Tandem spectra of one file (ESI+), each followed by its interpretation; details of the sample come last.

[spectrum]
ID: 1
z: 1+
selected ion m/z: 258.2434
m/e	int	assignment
55.0542	14	C4H7+
57.0700	6	C4H9+
58.0651	11	C3H8N+
69.0699	100	C5H9+ (loss of C10H23NO2)
73.0092	3
82.9228	3
83.0857	3
111.1169	23	C8H15+ (loss of C7H17NO2)
112.1121	14	C7H14N+ (loss of C8H18O2)
139.1118	14	C9H15O+ (loss of C6H17NO)
157.1226	15	C9H17O2+ (loss of C6H15N)
184.1700	12	C11H22NO+ (loss of C4H10O)
207.8766	3
240.2709	7
258.2446	14	C15H32NO2+ (precursor)
Result: Likely formula C15H31NO2 ([M+H]+, ion C15H32NO2+). (p = 0.92). Retention time: 6.7 min.

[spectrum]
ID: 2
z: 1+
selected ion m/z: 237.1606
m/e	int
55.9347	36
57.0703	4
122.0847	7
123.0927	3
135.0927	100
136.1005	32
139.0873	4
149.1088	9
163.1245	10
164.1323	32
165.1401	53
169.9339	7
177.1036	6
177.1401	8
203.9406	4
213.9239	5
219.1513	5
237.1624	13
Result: Not annotated. Retention time: 6.7 min.

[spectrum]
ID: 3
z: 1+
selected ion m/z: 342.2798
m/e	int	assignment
91.0542	100	C7H7+
250.2170	24	C16H28NO+ (loss of C7H8)
342.2798	25	C23H36NO+ (precursor)
Result: The ion is C23H36NO+. (p = 0.99). Retention time: 6.7 min.

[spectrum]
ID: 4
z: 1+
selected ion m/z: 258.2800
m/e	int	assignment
55.0542	28	C4H7+
57.0698	9	C4H9+
58.0650	9	C3H8N+
69.0697	100	C5H9+ (loss of C11H27NO)
83.0854	6	C6H11+ (loss of C10H25NO)
97.1008	4	C7H13+ (loss of C9H23NO)
111.1167	22	C8H15+ (loss of C8H21NO)
112.1121	16	C7H14N+ (loss of C9H22O)
139.1115	9
157.1220	10
184.1697	19
225.8861	5
258.2800	76	C16H36NO+ (precursor)
Result: Likely formula C16H35NO ([M+H]+, ion C16H36NO+). (p = 0.95). Retention time: 6.8 min.

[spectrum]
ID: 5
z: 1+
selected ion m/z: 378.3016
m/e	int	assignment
91.0542	100	C7H7+
224.2382	3
240.2326	3
286.2395	22
378.3029	44	C23H40NO3+ (precursor)
Result: The ion is C23H40NO3+. (p = 1.00). Retention time: 6.9 min.

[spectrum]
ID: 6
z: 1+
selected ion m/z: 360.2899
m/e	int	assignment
91.0540	100	C7H7+
268.2275	31	C16H30NO2+ (loss of C7H8)
360.2897	32	C23H38NO2+ (precursor)
Result: The ion is C23H38NO2+. (p = 1.00). Retention time: 7.0 min.

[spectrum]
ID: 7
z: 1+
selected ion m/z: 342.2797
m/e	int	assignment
91.0542	100	C7H7+
250.2170	52	C16H28NO+ (loss of C7H8)
342.2798	45	C23H36NO+ (precursor)
Result: The ion is C23H36NO+. (p = 0.99). Retention time: 7.0 min.

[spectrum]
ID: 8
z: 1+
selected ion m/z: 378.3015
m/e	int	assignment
91.0542	100	C7H7+
200.2011	5	C12H26NO+ (loss of C11H14O2)
286.2389	21
352.2490	3
361.2462	3
378.3025	39	C23H40NO3+ (precursor)
Result: The ion is C23H40NO3+. Class: Benzene and substituted derivatives. (p = 1.00). Retention time: 7.0 min.

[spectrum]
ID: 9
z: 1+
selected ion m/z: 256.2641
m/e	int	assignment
55.0543	8	C4H7+
57.0335	17	C3H5O+ (loss of C13H29N)
57.0698	10	C4H9+ (loss of C12H25NO)
58.0651	6	C3H8N+ (loss of C13H26O)
67.0543	7	C5H7+ (loss of C11H27NO)
69.0698	4	C5H9+ (loss of C11H25NO)
81.0699	6	C6H9+ (loss of C10H25NO)
91.0543	4
95.0855	7	C7H11+ (loss of C9H23NO)
102.0911	4	C5H12NO+ (loss of C11H22)
256.2645	100	C16H34NO+ (precursor)
Result: The ion is C16H34NO+. (p = 0.98). Retention time: 7.0 min.
Chance of each structure for C16H30O [M+NH4]+: hexadec-11-en-3-one, CCCCC=CCCCCCCCC(=O)CC: 0.11; none of these: 0.89

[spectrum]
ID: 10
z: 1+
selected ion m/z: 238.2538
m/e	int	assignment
55.0540	38	C4H7+ (loss of C12H25N)
55.9344	3
57.0696	7	C4H9+ (loss of C12H23N)
67.0539	7	C5H7+ (loss of C11H25N)
69.0696	35	C5H9+ (loss of C11H23N)
81.0696	23	C6H9+ (loss of C10H23N)
83.0852	15	C6H11+ (loss of C10H21N)
86.9285	2
95.0853	39	C7H11+ (loss of C9H21N)
97.1009	21	C7H13+ (loss of C9H19N)
109.1009	28	C8H13+ (loss of C8H19N)
123.1166	22	C9H15+ (loss of C7H17N)
130.9679	2
137.1322	7	C10H17+ (loss of C6H15N)
151.1492	2
186.7822	2
187.0547	2
238.2533	100	C16H32N+ (precursor)
Result: The ion is C16H32N+. (p = 1.00). Retention time: 7.1 min.

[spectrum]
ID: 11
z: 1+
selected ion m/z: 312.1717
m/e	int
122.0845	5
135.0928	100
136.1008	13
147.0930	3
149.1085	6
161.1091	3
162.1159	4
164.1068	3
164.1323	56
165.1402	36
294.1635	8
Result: No confident match or formula. Retention time: 7.1 min.

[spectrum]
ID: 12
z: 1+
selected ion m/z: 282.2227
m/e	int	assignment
57.0698	6	C4H9+
105.0699	100	C8H9+ (loss of C12H19N)
112.9792	4
134.0966	78	C9H12N+ (loss of C11H16)
172.1831	4
210.1282	7	C15H16N+ (loss of C5H12)
211.1362	7
282.2230	95	C20H28N+ (precursor)
Result: Likely formula C20H27N ([M+H]+, ion C20H28N+). (p = 0.91). Retention time: 7.2 min.
Chance of each structure for C20H27N [M+H]+: DBDPA, CC(C)(C)c1ccc(Nc2ccc(C(C)(C)C)cc2)cc1: 0.49; none of these: 0.51

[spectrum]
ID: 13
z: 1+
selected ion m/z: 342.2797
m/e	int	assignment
74.0600	5	C3H8NO+
91.0542	100	C7H7+
109.1012	4	C8H13+
149.1321	3
165.1278	4	C11H17O+ (loss of C12H19N)
177.1637	3
189.1646	2
207.1752	22	C14H23O+ (loss of C9H13N)
209.1775	3
233.9635	2
234.8681	2
250.2177	48
342.2809	53	C23H36NO+ (precursor)
Result: The ion is C23H36NO+. (p = 1.00). Retention time: 7.3 min.

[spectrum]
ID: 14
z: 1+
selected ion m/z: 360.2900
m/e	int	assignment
71.0493	6	C4H7O+
81.0699	23	C6H9+
84.0806	6	C5H10N+
85.0650	6	C5H9O+
87.0441	12	C4H7O2+
91.0542	100	C7H7+
92.1016	5
97.0648	8	C6H9O+
99.0804	9	C6H11O+
111.0805	47	C7H11O+
123.1170	9	C9H15+
198.9754	4
225.1860	19
268.2281	27
360.2919	43	C23H38NO2+ (precursor)
Result: The ion is C23H38NO2+. (p = 0.95). Retention time: 7.3 min.

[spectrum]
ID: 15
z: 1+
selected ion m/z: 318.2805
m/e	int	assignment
58.0651	38	C3H8N+
91.0542	100	C7H7+
95.9369	3
164.8963	2
226.2175	21
318.2809	20	C21H36NO+ (precursor)
Result: Likely formula C21H36NO ([M]+, ion C21H36NO+). (p = 0.94). Retention time: 7.4 min.
Chance of each structure for C21H36NO [M]+: CC(=O)CCCCCCCCCC[N+](C)(C)Cc1ccccc1 (in silico): 0.23; none of these: 0.77

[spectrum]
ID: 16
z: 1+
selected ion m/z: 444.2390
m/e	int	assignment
103.0539	9	C8H7+
107.0489	43	C7H7O+
120.0806	100	C8H10N+
131.0491	9	C9H7O+
149.0597	5	C9H9O2+
149.0959	10	C10H13O+
159.0805	6	C11H11O+
166.0863	53	C9H12NO2+
174.1279	17	C12H16N+
175.0993	37	C11H13NO+•
176.1071	7	C11H14NO+
177.0911	45	C11H13O2+
187.0755	7	C12H11O2+
205.0862	13	C12H13O3+
220.1336	64	C13H18NO2+
278.1548	16	C19H20NO+ (loss of C6H14O5)
324.1603	41	C20H22NO3+ (loss of C5H12O3)
426.2295	15
Result: The ion is C25H34NO6+. (p = 0.97). Retention time: 7.4 min.

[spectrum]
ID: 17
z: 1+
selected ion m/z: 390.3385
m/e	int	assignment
91.0539	100	C7H7+
280.2642	4
282.2801	8	C18H36NO+ (loss of C7H8O)
298.2744	32	C18H36NO2+ (loss of C7H8)
390.3375	58	C25H44NO2+ (precursor)
Result: The ion is C25H44NO2+. (p = 0.98). Retention time: 7.4 min.
Chance of each structure for C25H44NO2 [M]+: benzyl-bis(2-hydroxyethyl)-[(E)-tetradec-1-enyl]azanium, CCCCCCCCCCCCC=C[N+](CCO)(CCO)Cc1ccccc1: 0.16; C[N+](C)(CCCCCCCCCCCCCCCC(=O)O)Cc1ccccc1 (in silico): 0.14; none of these: 0.70

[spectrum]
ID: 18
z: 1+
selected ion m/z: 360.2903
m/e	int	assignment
67.0543	2
71.0854	4
84.0808	2
91.0543	100	C7H7+
111.0807	15	C7H11O+
225.1857	3
268.2285	30
360.2917	43	C23H38NO2+ (precursor)
Result: The ion is C23H38NO2+. Class: Benzene and substituted derivatives. (p = 1.00). Retention time: 7.4 min.

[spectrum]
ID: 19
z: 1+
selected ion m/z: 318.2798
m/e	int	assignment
58.0651	38	C3H8N+
72.9841	3
81.0078	2
91.0541	100	C7H7+
226.2175	30
318.2803	25	C21H36NO+ (precursor)
Result: Likely formula C21H36NO ([M]+, ion C21H36NO+). (p = 0.94). Retention time: 7.4 min.
Chance of each structure for C21H36NO [M]+: CC(=O)CCCCCCCCCC[N+](C)(C)Cc1ccccc1 (in silico): 0.23; none of these: 0.77

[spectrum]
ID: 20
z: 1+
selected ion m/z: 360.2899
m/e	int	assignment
91.0541	100	C7H7+
95.0854	5	C7H11+
109.1011	5	C8H13+
137.0960	4
155.1065	6	C9H15O2+
225.1850	4
268.2274	33	C16H30NO2+ (loss of C7H8)
360.2893	34	C23H38NO2+ (precursor)
Result: The ion is C23H38NO2+. Class: Benzene and substituted derivatives. (p = 1.00). Retention time: 7.5 min.

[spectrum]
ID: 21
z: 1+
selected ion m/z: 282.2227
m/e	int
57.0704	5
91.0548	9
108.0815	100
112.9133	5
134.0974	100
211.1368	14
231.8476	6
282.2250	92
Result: No confident match or formula. Retention time: 7.5 min.

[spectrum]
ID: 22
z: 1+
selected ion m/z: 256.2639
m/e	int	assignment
55.0541	10	C4H7+
57.0697	17	C4H9+ (loss of C12H25NO)
58.0651	3	C3H8N+ (loss of C13H26O)
69.0696	4	C5H9+ (loss of C11H25NO)
81.0698	7	C6H9+ (loss of C10H25NO)
85.1009	20	C6H13+ (loss of C10H21NO)
95.0853	9	C7H11+ (loss of C9H23NO)
110.0376	3
115.1205	3
256.2639	100	C16H34NO+ (precursor)
Result: The ion is C16H34NO+. (p = 1.00). Retention time: 7.5 min.

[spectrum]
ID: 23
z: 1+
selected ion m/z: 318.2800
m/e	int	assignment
58.0651	35	C3H8N+
91.0541	100	C7H7+
184.8230	4
209.0153	4
226.2173	26	C14H28NO+ (loss of C7H8)
318.2807	20	C21H36NO+ (precursor)
Result: The ion is C21H36NO+. (p = 1.00). Retention time: 7.6 min.

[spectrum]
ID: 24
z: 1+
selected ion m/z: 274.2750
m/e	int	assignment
57.0699	9	C4H9+
58.0650	100	C3H8N+
62.0598	15	C2H8NO+
69.0698	10	C5H9+
75.9879	4
98.9417	5
196.1125	7
256.2639	14	C16H34NO+ (loss of H2O)
274.2755	25	C16H36NO2+ (precursor)
Result: Likely formula C16H35NO2 ([M+H]+, ion C16H36NO2+). (p = 0.83). Retention time: 7.6 min.
Chance of each structure for C16H35NO2 [M+H]+: 2-hydroxy-N,N-dimethyltetradecan-1-amine oxide, CCCCCCCCCCCCC(O)C[N+](C)(C)[O-]: 0.10; 14-hydroxy-N,N-dimethyltetradecan-1-amine oxide, C[N+](C)([O-])CCCCCCCCCCCCCCO: 0.10; none of these: 0.80

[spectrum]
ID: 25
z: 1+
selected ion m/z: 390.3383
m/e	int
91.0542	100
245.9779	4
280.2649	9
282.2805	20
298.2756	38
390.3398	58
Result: No confident match or formula. Retention time: 7.7 min.

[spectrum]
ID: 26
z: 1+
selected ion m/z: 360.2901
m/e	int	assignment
81.0699	5	C6H9+
91.0541	100	C7H7+
158.1166	3
184.1903	4
225.1863	5
268.2284	23
360.2916	31	C23H38NO2+ (precursor)
Result: The ion is C23H38NO2+. (p = 1.00). Retention time: 7.7 min.

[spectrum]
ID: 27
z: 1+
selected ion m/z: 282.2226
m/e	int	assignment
57.0700	6	C4H9+
59.0547	4
134.0966	94	C9H12N+ (loss of C11H16)
210.1291	6
211.1356	12	C15H17N+•
282.2231	100	C20H28N+ (precursor)
Result: The ion is C20H28N+. (p = 1.00). Retention time: 7.8 min.
Chance of each structure for C20H27N [M+H]+: N-phenyl-4-(2,4,4-trimethylpentan-2-yl)aniline, CC(C)(C)CC(C)(C)c1ccc(Nc2ccccc2)cc1: 0.14; none of these: 0.86

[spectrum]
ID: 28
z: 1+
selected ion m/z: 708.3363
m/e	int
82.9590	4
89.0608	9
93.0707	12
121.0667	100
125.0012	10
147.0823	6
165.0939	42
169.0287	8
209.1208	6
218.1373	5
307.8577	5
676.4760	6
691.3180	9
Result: Unassigned. Retention time: 7.8 min.

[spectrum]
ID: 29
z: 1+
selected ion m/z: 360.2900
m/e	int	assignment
67.0542	4	C5H7+
69.0697	3
81.0697	6	C6H9+
84.0807	14	C5H10N+
85.0646	3
91.0541	100	C7H7+
95.0854	3
97.0647	37	C6H9O+
107.0854	4
109.1011	13	C8H13+
123.1168	3
133.1011	13	C10H13+
136.1121	4
151.1117	5	C10H15O+
207.1746	14	C14H23O+ (loss of C9H15NO)
225.1852	75	C14H25O2+ (loss of C9H13N)
268.2276	17	C16H30NO2+ (loss of C7H8)
360.2899	36	C23H38NO2+ (precursor)
Result: The ion is C23H38NO2+. (p = 0.99). Retention time: 7.9 min.

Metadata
Source: Escherichia coli
Acquired on: Orbitrap ID-X
Study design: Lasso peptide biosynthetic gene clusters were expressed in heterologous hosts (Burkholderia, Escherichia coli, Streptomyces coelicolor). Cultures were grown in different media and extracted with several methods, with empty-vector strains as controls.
Run details: method: Orbitrap ID-X LC-MS/MS; genotype: empty vector control; extract: butanol
Title: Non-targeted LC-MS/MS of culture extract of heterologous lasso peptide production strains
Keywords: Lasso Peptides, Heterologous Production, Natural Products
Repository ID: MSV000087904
